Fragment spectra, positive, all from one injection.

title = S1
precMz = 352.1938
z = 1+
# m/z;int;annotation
93.0701;4;C7H9+
105.0365;9;C4H9OS+
105.0697;4;C8H9+
119.0853;4;C9H11+
121.1011;24;
122.1037;3;
145.1010;4;C11H13+
150.1276;4;C10H16N+
159.1164;4;C12H15+
161.1317;3;C12H17+
173.1320;3;C13H17+
185.1323;5;C14H17+
189.1273;5;C13H17O+
203.1429;11;C14H19O+
213.1271;4;C15H17O+
231.1379;13;C15H19O2+
260.1642;4;C16H22NO2+ (C3H8OS lost)
270.1851;6;C18H24NO+ (CH6O2S lost)
288.1959;19;C18H26NO2+ (CH4OS lost)
289.1983;4;
334.1837;8;C19H28NO2S+ (H2O lost)
352.1939;100;precursor
Assignment: Ion formula C19H30NO3S+; adduct and structure open. Estimated probability 0.98. RT = 448 s

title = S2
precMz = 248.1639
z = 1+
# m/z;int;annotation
81.0702;6;C6H9+
91.0544;7;C7H7+
93.0700;15;C7H9+
105.0699;13;C8H9+
119.0855;15;C9H11+
121.1010;59;
122.1044;6;
131.0851;5;C10H11+
145.1008;11;C11H13+
147.0801;6;C10H11O+
159.1166;9;C12H15+ (C3H7NO2 lost)
161.1320;7;C12H17+ (C3H5NO2 lost)
173.0958;8;C12H13O+ (C3H9NO lost)
185.1324;6;C14H17+ (CH5NO2 lost)
187.1480;6;C14H19+ (CH3NO2 lost)
189.1270;10;C13H17O+ (C2H5NO lost)
203.1425;39;C14H19O+ (CH3NO lost)
204.1437;6;
213.1270;7;C15H17O+ (H2O + NH3 lost)
231.1375;100;C15H19O2+ (NH3 lost)
232.1409;16;
248.1640;17;precursor
Assignment: Ion formula C15H22NO2+; adduct and structure open. Class: Prenol lipids. Estimated probability 1.00. RT = 449 s

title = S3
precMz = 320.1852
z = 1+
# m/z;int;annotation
93.0701;11;C7H9+
105.0698;14;C8H9+
107.0858;9;C8H11+
121.1012;29;
135.1171;12;
136.1238;9;
145.1010;14;C11H13+
150.0911;9;C9H12NO+
152.0707;14;C8H10NO2+
180.0660;8;C9H10NO3+
185.1322;15;C14H17+
194.0810;22;C10H12NO3+
203.1423;12;C14H19O+
231.1380;44;C15H19O2+ (C3H7NO2 lost)
242.1536;23;C16H20NO+ (C2H6O3 lost)
272.1642;21;C17H22NO2+ (CH4O2 lost)
274.1804;19;C17H24NO2+ (CH2O2 lost)
288.1592;93;C17H22NO3+ (CH4O lost)
289.1628;9;
302.1748;21;C18H24NO3+ (H2O lost)
318.1699;74;
320.1852;100;precursor
Assignment: Likely formula C18H25NO4 ([M+H]+, ion C18H26NO4+). Estimated probability 0.89. RT = 451 s

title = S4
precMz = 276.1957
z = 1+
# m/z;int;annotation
93.0699;4;C7H9+
96.0443;5;C5H6NO+
105.0694;3;C8H9+
107.0855;4;C8H11+
121.1017;5;
122.0599;7;C7H8NO+
135.1168;4;
140.0703;29;C7H10NO2+
159.1169;4;C12H15+
231.1384;7;C15H19O2+ (C2H7N lost)
232.1696;3;C15H22NO+ (C2H4O lost)
248.2018;4;C16H26NO+ (CO lost)
258.1863;5;
274.1800;8;
276.1955;100;precursor
Assignment: Ion formula C17H26NO2+; adduct and structure open. Estimated probability 0.99. RT = 451 s

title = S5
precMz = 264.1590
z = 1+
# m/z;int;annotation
81.0698;4;C6H9+
91.0548;5;C7H7+
93.0700;21;C7H9+
94.0290;8;C5H4NO+
105.0698;7;C8H9+
107.0855;8;C8H11+
111.0319;6;
112.0393;22;C5H6NO2+
121.1012;47;
122.1037;4;
131.0854;4;C10H11+
136.1245;71;
137.1297;11;
159.1172;5;C12H15+
164.1064;12;C10H14NO+
190.0866;6;C11H12NO2+ (C4H10O lost)
204.1383;64;C13H18NO+ (C2H4O2 lost)
205.1418;9;
208.0968;5;C11H14NO3+ (C4H8 lost)
246.1482;4;C15H20NO2+ (H2O lost)
247.1550;5;
264.1591;100;precursor
Assignment: Ion formula C15H22NO3+; adduct and structure open. Estimated probability 1.00. RT = 452 s

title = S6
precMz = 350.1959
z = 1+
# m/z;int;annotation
105.0699;7;C8H9+
119.0855;8;C9H11+
121.1008;7;
157.1009;13;C12H13+
161.1323;12;C12H17+
171.1168;14;C13H15+
173.1323;7;C13H17+
189.1276;6;C13H17O+
197.1323;11;C15H17+
215.1428;12;C15H19O+
243.1375;100;C16H19O2+
244.1413;17;
244.1693;6;C16H22NO+
254.1531;7;C17H20NO+ (C2H8O4 lost)
272.1642;31;C17H22NO2+ (C2H6O3 lost)
300.1591;36;C18H22NO3+ (CH6O2 lost)
301.1620;7;
318.1700;32;C18H24NO4+ (CH4O lost)
319.1732;6;
332.1854;93;C19H26NO4+ (H2O lost)
333.1881;21;
350.1960;26;precursor
Assignment: Likely formula C19H27NO5 ([M+H]+, ion C19H28NO5+). Estimated probability 0.91. RT = 454 s

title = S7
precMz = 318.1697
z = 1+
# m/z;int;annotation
93.0703;7;C7H9+
105.0702;7;C8H9+
107.0856;7;C8H11+
121.1017;14;
138.0909;7;C8H12NO+
145.1016;7;C11H13+
150.0912;7;C9H12NO+
152.0694;8;
161.1323;6;C12H17+
187.1472;7;C14H19+
194.0809;17;C10H12NO3+
203.1427;11;C14H19O+
231.1383;30;C15H19O2+ (C3H5NO2 lost)
242.1546;12;C16H20NO+ (C2H4O3 lost)
272.1644;32;C17H22NO2+ (CH2O2 lost)
273.1672;7;
274.1805;12;C17H24NO2+ (CO2 lost)
286.1445;8;C17H20NO3+ (CH4O lost)
288.1587;23;C17H22NO3+ (CH2O lost)
302.1751;23;
316.1542;9;
318.1702;100;precursor
Assignment: Tentative composition C18H24NO4+. Estimated probability 0.78. RT = 455 s

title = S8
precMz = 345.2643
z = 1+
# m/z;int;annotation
70.0657;1;C4H8N+
93.0701;2;C7H9+
107.0857;2;C8H11+
108.0446;3;C6H6NO+
114.1025;3;C5H12N3+
121.1010;1;
149.1073;3;C9H13N2+
149.1320;3;C11H17+
150.0913;13;C9H12NO+
151.0963;1;
192.1131;5;C10H14N3O+
210.1479;2;C10H18N4O+•
215.1429;1;C15H19O+
244.1694;7;C16H22NO+
258.2223;2;C18H28N+ (C2H5N3O lost)
283.2168;1;C19H27N2+ (CH6N2O lost)
285.2324;1;C19H29N2+ (CH4N2O lost)
286.2166;15;C19H28NO+ (CH5N3 lost)
287.2196;3;
300.2439;2;C19H30N3+ (CH3NO lost)
328.2383;3;C20H30N3O+ (NH3 lost)
345.2647;100;precursor
Assignment: Tentative composition C20H33N4O+. Estimated probability 0.78. RT = 460 s

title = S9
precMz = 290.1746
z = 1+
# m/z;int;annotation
97.0287;6;C5H5O2+
108.0446;4;C6H6NO+
126.0550;4;C6H8NO2+
145.1012;4;C11H13+
150.0913;9;C9H12NO+
154.0498;17;C7H8NO3+
159.1170;6;C12H15+
187.1480;7;C14H19+
215.1431;5;C15H19O+ (C2H5NO2 lost)
244.1694;100;C16H22NO+ (CH2O2 lost)
245.1728;17;
290.1754;73;precursor
Assignment: Ion formula C17H24NO3+; adduct and structure open. Estimated probability 1.00. RT = 461 s

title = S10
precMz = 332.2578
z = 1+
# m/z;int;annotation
81.0703;1;C6H9+
93.0700;2;C7H9+
95.0858;1;C7H11+
105.0700;4;C8H9+
107.0856;2;C8H11+
119.0856;2;C9H11+
121.1011;1;
128.1432;2;C8H18N+
131.0856;3;C10H11+
133.1011;1;C10H13+
136.1121;6;C9H14N+
145.1011;3;C11H13+
171.1168;2;C13H15+
173.1323;10;C13H17+
174.1360;1;
180.1745;2;C12H22N+
185.1326;2;C14H17+
187.1478;2;C14H19+
242.1536;1;
244.1696;1;C16H22NO+ (C5H12O lost)
272.2374;2;C19H30N+ (C2H4O2 lost)
332.2580;100;precursor
Assignment: Likely formula C21H33NO2 ([M+H]+, ion C21H34NO2+). Estimated probability 0.75. RT = 461 s

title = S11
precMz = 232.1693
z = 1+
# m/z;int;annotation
91.0545;3;C7H7+
93.0701;3;C7H9+
96.0445;48;C5H6NO+
97.0476;2;
105.0699;3;C8H9+
107.0858;3;C8H11+
119.0858;2;C9H11+
135.1162;3;
203.1427;2;C14H19O+ (CH3N lost)
232.1693;100;precursor
Assignment: Ion formula C15H22NO+; adduct and structure open. Estimated probability 0.99. RT = 470 s

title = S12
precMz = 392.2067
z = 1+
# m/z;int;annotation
107.0854;6;C8H11+
112.0391;11;C5H6NO2+
121.1009;6;
137.1324;8;C10H17+
161.1322;16;C12H17+
180.0652;22;C9H10NO3+
192.0649;11;C10H10NO3+
226.0715;6;C10H12NO5+
230.1544;6;C15H20NO+
268.1689;6;C18H22NO+
316.1906;8;C19H26NO3+ (C2H4O3 lost)
328.1913;5;C20H26NO3+ (CH2O2 + H2O lost)
334.2017;8;C19H28NO4+ (C2H2O2 lost)
346.1995;6;
360.1811;7;C20H26NO5+ (CH4O lost)
362.1958;44;C20H28NO5+ (CH2O lost)
363.2007;11;
374.1960;27;C21H28NO5+ (H2O lost)
375.1984;6;
389.2917;7;
390.2933;15;
392.2064;100;precursor
Assignment: Likely formula C21H29NO6 ([M+H]+, ion C21H30NO6+). Estimated probability 0.84. RT = 470 s

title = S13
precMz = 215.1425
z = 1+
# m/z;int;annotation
91.0544;12;C7H7+
93.0700;6;C7H9+
105.0701;18;C8H9+
117.0699;7;C9H9+ (C6H10O lost)
121.0649;14;C8H9O+ (C7H10 lost)
128.0623;7;C10H8+•
129.0697;14;C10H9+ (C5H10O lost)
131.0853;11;C10H11+ (C5H8O lost)
142.0775;9;C11H10+•
143.0854;14;C11H11+ (C4H8O lost)
145.1012;20;C11H13+ (C4H6O lost)
155.0855;10;C12H11+ (C3H8O lost)
156.0928;7;C12H12+•
157.1010;16;C12H13+ (C3H6O lost)
159.1169;8;C12H15+ (C3H4O lost)
167.0853;14;C13H11+ (C2H8O lost)
171.1167;7;C13H15+ (C2H4O lost)
182.1092;13;C14H14+•
187.1481;16;C14H19+ (CO lost)
197.1323;24;C15H17+ (H2O lost)
213.1275;11;
215.1429;100;precursor
Assignment: Ion formula C15H19O+; adduct and structure open. Estimated probability 1.00. RT = 471 s

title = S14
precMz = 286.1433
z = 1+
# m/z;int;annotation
93.0700;10;C7H9+
105.0703;13;C8H9+
107.0861;8;C8H11+
119.0855;12;C9H11+
131.0855;9;C10H11+
145.1013;13;C11H13+
150.0918;8;C9H12NO+
158.0975;7;
159.1169;9;C12H15+
182.0969;10;C13H12N+
185.1313;10;
187.1476;12;C14H19+ (C3HNO3 lost)
197.1200;24;C14H15N+•
202.1218;8;C13H16NO+ (C4H4O2 lost)
212.1438;15;C15H18N+ (C2H2O3 lost)
215.1430;11;C15H19O+ (C2HNO2 lost)
225.1147;8;C15H15NO+•
240.1383;65;C16H18NO+ (CH2O2 lost)
241.1428;8;
242.1536;36;C16H20NO+ (CO2 lost)
244.1699;59;
286.1439;100;precursor
Assignment: Ion formula C17H20NO3+; adduct and structure open. Estimated probability 0.99. RT = 472 s

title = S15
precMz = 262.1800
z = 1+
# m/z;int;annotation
81.0702;7;C6H9+
93.0703;12;C7H9+
95.0857;5;C7H11+
105.0702;10;C8H9+
119.0855;15;C9H11+
121.1012;56;
126.0551;6;C6H8NO2+
137.1324;10;C10H17+
143.0851;5;C11H11+
145.1010;9;C11H13+
157.1009;7;C12H13+
159.1172;11;C12H15+
161.1321;9;C12H17+
171.1168;5;C13H15+ (C3H9NO2 lost)
185.1323;10;C14H17+ (C2H7NO2 lost)
189.1277;10;C13H17O+ (C3H7NO lost)
203.1431;32;C14H19O+ (C2H5NO lost)
213.1278;7;C15H17O+ (CH7NO lost)
229.1226;6;
231.1380;94;C15H19O2+ (CH5N lost)
232.1412;14;
262.1801;100;precursor
Assignment: Ion formula C16H24NO2+; adduct and structure open. Estimated probability 0.99. RT = 478 s

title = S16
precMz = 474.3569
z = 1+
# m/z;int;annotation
95.0863;6;C7H11+
107.0864;7;C8H11+
119.0857;4;C9H11+
121.1015;8;
145.1016;4;C11H13+
164.1072;4;C10H14NO+
187.1481;4;C14H19+
230.1549;4;C15H20NO+
231.1375;5;C15H19O2+
270.1848;7;C18H24NO+
284.2006;6;C19H26NO+
298.2176;4;C20H28NO+
300.2334;9;
326.2119;5;
383.2948;9;C26H39O2+ (C3H9NO2 lost)
456.3482;18;C29H46NO3+ (H2O lost)
457.3507;5;
472.2824;4;
472.3174;7;
474.3578;100;precursor
Assignment: Ion formula C29H48NO4+; adduct and structure open. Estimated probability 0.99. RT = 482 s

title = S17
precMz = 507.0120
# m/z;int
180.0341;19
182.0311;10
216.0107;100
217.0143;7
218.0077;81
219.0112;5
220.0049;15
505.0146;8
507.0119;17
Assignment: Unassigned. RT = 486 s

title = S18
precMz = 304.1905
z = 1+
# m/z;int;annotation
94.0657;8;C6H8N+
105.0702;9;C8H9+
119.0858;9;C9H11+
121.1013;14;
122.0601;11;C7H8NO+
152.1066;10;C9H14NO+
159.1166;15;C12H15+
173.1327;9;C13H17+
182.0815;12;C9H12NO3+
210.0766;17;
230.1903;8;C16H24N+ (C2H2O3 lost)
231.1376;10;C15H19O2+ (C3H7NO lost)
242.1540;22;C16H20NO+ (C2H6O2 lost)
258.1484;29;C16H20NO2+ (C2H6O lost)
258.1855;65;C17H24NO+ (CH2O2 lost)
259.1888;14;
274.1801;18;C17H24NO2+ (CH2O lost)
284.1638;8;
288.1579;12;
288.1951;19;
302.1759;37;
304.1904;100;precursor
Assignment: Ion formula C18H26NO3+; adduct and structure open. Estimated probability 1.00. RT = 486 s

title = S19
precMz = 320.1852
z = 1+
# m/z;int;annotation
93.0701;4;C7H9+
143.0854;9;C11H11+
157.1009;7;C12H13+
170.1090;4;
171.1165;4;C13H15+
185.1323;23;C14H17+
213.1273;9;C15H17O+
217.1587;8;C15H21O+
242.1538;49;C16H20NO+ (C2H6O3 lost)
243.1571;8;
245.1535;34;C16H21O2+ (C2H5NO2 lost)
246.1571;6;
288.1593;100;C17H22NO3+ (CH4O lost)
289.1626;18;
320.1854;72;precursor
Assignment: Ion formula C18H26NO4+; adduct and structure open. Estimated probability 1.00. RT = 488 s

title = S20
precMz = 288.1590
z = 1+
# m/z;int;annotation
81.0703;4;C6H9+
91.0546;4;C7H7+
93.0702;9;C7H9+
95.0859;5;C7H11+
105.0699;6;C8H9+
107.0857;9;C8H11+
108.0445;7;C6H6NO+
112.0393;4;C5H6NO2+
119.0857;4;C9H11+
121.1015;6;
131.0856;4;C10H11+
136.0755;4;C8H10NO+
149.1324;4;C11H17+
150.0915;5;C9H12NO+
154.0497;8;C7H8NO3+
188.1071;5;C12H14NO+
214.1594;5;C15H20N+ (C2H2O3 lost)
234.1125;15;C13H16NO3+ (C4H6 lost)
242.1539;52;C16H20NO+ (CH2O2 lost)
243.1570;8;
244.1696;20;C16H22NO+ (CO2 lost)
288.1592;100;precursor
Assignment: Ion formula C17H22NO3+; adduct and structure open. Estimated probability 1.00. RT = 489 s

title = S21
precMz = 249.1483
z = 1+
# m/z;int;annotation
91.0546;8;C7H7+
93.0703;21;C7H9+
105.0701;16;C8H9+
119.0857;15;C9H11+
121.1013;73;
122.1048;7;
143.0853;9;C11H11+
145.1012;14;C11H13+
157.1011;6;C12H13+ (C3H8O3 lost)
159.1170;11;C12H15+ (C3H6O3 lost)
161.0959;6;C11H13O+ (C4H8O2 lost)
161.1324;7;C12H17+ (C3H4O3 lost)
173.0959;7;C12H13O+ (C3H8O2 lost)
185.1326;14;C14H17+ (CH2O2 + H2O lost)
187.1482;8;C14H19+ (CH2O3 lost)
189.1272;16;C13H17O+ (C2H4O2 lost)
203.1430;58;C14H19O+ (CH2O2 lost)
204.1465;8;
213.1275;13;C15H17O+ (2 H2O lost)
231.1379;100;C15H19O2+ (H2O lost)
232.1415;16;
249.1487;14;precursor
Assignment: Likely formula C15H20O3 ([M+H]+, ion C15H21O3+). Estimated probability 0.88. RT = 501 s

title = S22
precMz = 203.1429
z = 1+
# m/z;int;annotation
81.0702;13;C6H9+
91.0552;7;C7H7+
95.0863;9;C7H11+
105.0702;10;C8H9+ (C6H10O lost)
117.0702;5;C9H9+ (C5H10O lost)
119.0856;14;C9H11+ (C5H8O lost)
129.0704;6;C10H9+ (C4H10O lost)
131.0851;9;C10H11+ (C4H8O lost)
133.1016;6;C10H13+ (C4H6O lost)
143.0860;5;C11H11+ (C3H8O lost)
144.0929;4;C11H12+•
145.1012;24;C11H13+ (C3H6O lost)
147.0805;7;C10H11O+ (C4H8 lost)
157.1014;6;C12H13+ (C2H6O lost)
159.0800;6;C11H11O+ (C3H8 lost)
159.1171;18;C12H15+ (C2H4O lost)
160.1223;5;
161.0956;4;C11H13O+ (C3H6 lost)
161.1328;15;C12H17+ (C2H2O lost)
175.1489;4;C13H19+ (CO lost)
185.1326;8;C14H17+ (H2O lost)
203.1432;100;precursor
Assignment: Ion formula C14H19O+; adduct and structure open. Estimated probability 1.00. Co-elutes with S21, which gives this ion as a fragment: possibly formed in the source. RT = 501 s

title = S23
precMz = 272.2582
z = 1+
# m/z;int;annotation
121.0650;10;
198.1046;7;
213.1278;34;
214.1305;5;
224.2366;8;C15H30N+ (CH4O2 lost)
236.2376;4;C16H30N+ (2 H2O lost)
254.2478;100;C16H32NO+ (H2O lost)
255.2514;19;
Assignment: Likely formula C16H33NO2 ([M+H]+, ion C16H34NO2+). Estimated probability 0.95. RT = 501 s

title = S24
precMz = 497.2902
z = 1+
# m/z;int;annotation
121.1014;22;
161.1323;4;C12H17+
185.1329;6;C14H17+
187.1494;4;
189.0399;6;C7H9O6+
189.1275;8;C13H17O+
203.1433;22;C14H19O+
213.1266;6;C15H17O+
231.1383;72;C15H19O2+
232.1417;13;
249.1489;100;C15H21O3+
250.1522;14;
Assignment: Ion formula C30H41O6+; adduct and structure open. Estimated probability 0.98. RT = 506 s

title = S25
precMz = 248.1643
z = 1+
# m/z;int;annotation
81.0704;4;C6H9+
91.0546;6;C7H7+
93.0702;15;C7H9+
105.0702;9;C8H9+
110.0604;9;
119.0857;13;C9H11+
121.1013;33;
136.0760;5;C8H10NO+
137.0833;4;
138.0910;4;
143.0856;6;C11H11+
145.1012;6;C11H13+
157.1010;4;C12H13+ (C3H9NO2 lost)
159.1167;4;C12H15+ (C3H7NO2 lost)
185.1327;8;C14H17+ (CH5NO2 lost)
187.1480;5;C14H19+ (CH3NO2 lost)
189.1274;4;C13H17O+ (C2H5NO lost)
203.1429;14;C14H19O+ (CH3NO lost)
213.1274;4;C15H17O+ (H2O + NH3 lost)
230.1539;8;C15H20NO+ (H2O lost)
231.1379;26;C15H19O2+ (NH3 lost)
248.1644;100;precursor
Assignment: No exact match. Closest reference: parthenolide, C=C1C(=O)OC2C1CCC(C)=CCCC1(C)OC21 ([M+H]+ 249.1485), shifted by -0.9840 (+HN -O). Likely C15H21NO2, observed as [M+H]+. The formula is firmer than the structure. RT = 507 s

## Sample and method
Organism or sample type: Dysidea (sponge)
Study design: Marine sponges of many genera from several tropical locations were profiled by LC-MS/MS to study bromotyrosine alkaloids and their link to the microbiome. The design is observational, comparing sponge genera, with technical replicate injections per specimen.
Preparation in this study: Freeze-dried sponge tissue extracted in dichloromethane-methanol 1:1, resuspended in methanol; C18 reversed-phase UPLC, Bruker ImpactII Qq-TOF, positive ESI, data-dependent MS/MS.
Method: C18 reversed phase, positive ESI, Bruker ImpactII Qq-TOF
Setting: Solomon Islands
Material: frozen sponge tissue
Extract: dichloromethane-methanol (1:1)
Project: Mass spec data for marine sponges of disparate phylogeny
Tags: Marine sponge, Natural products
